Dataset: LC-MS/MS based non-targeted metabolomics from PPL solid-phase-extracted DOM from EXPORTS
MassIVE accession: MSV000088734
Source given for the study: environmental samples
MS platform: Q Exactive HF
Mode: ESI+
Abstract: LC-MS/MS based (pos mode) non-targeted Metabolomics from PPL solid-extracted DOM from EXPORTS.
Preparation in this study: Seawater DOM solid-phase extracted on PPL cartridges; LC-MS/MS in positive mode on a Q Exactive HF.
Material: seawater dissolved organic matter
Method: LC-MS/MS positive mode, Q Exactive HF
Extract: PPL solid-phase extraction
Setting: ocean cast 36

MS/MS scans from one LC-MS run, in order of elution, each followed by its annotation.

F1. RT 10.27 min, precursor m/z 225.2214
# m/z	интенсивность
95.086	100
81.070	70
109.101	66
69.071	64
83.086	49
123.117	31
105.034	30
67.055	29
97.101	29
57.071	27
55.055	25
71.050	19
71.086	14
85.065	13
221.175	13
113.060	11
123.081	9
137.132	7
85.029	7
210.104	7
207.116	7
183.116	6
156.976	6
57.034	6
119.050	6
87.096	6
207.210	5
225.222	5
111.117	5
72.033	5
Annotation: Composition C15H29O+; not identified further.
Peak formulas, by exact mass: 225.222 C15H29O+ (precursor); 137.132 C10H17+ loss of C5H12O; 123.117 C9H15+; 111.117 C8H15+; 109.101 C8H13+; 97.101 C7H13+; 95.086 C7H11+; 85.065 C5H9O+; 83.086 C6H11+; 81.070 C6H9+; 71.086 C5H11+; 71.050 C4H7O+; 69.071 C5H9+; 67.055 C5H7+; 57.071 C4H9+; 57.034 C3H5O+; 55.055 C4H7+

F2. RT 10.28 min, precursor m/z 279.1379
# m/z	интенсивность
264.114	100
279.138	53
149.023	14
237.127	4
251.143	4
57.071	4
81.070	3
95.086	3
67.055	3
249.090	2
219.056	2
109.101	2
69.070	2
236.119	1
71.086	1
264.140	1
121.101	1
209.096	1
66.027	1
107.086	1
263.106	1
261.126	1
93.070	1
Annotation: Composition C19H19O2+; not identified further.
Peak formulas, by exact mass: 279.138 C19H19O2+ (precursor); 264.114 C18H16O2+•; 251.143 C18H19O+ loss of CO; 237.127 C17H17O+ loss of C2H2O

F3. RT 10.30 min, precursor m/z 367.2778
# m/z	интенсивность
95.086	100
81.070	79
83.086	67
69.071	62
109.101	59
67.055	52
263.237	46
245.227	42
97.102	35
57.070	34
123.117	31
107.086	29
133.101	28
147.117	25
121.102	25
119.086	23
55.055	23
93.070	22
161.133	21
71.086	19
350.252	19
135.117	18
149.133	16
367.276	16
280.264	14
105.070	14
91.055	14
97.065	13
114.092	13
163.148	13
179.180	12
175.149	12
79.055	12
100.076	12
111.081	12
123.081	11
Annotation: Level 4: C21H38N2OS | [M+H]+.
Peak formulas, by exact mass: 367.276 C21H39N2OS+ (precursor); 350.252 C21H36NOS+ loss of NH3; 280.264 C18H34NO+ loss of C3H5NS; 245.227 C18H29+; 179.180 C13H23+; 175.149 C13H19+; 163.148 C12H19+; 161.133 C12H17+; 149.133 C11H17+; 147.117 C11H15+; 135.117 C10H15+; 133.101 C10H13+; 123.117 C9H15+; 123.081 C8H11O+; 121.102 C9H13+; 119.086 C9H11+; 114.092 C6H12NO+; 111.081 C7H11O+; 109.101 C8H13+; 107.086 C8H11+; 105.070 C8H9+; 100.076 C5H10NO+; 97.102 C7H13+; 97.065 C6H9O+; 95.086 C7H11+; 93.070 C7H9+; 91.055 C7H7+; 83.086 C6H11+; 81.070 C6H9+; 79.055 C6H7+; 71.086 C5H11+; 69.071 C5H9+; 67.055 C5H7+; 57.070 C4H9+; 55.055 C4H7+
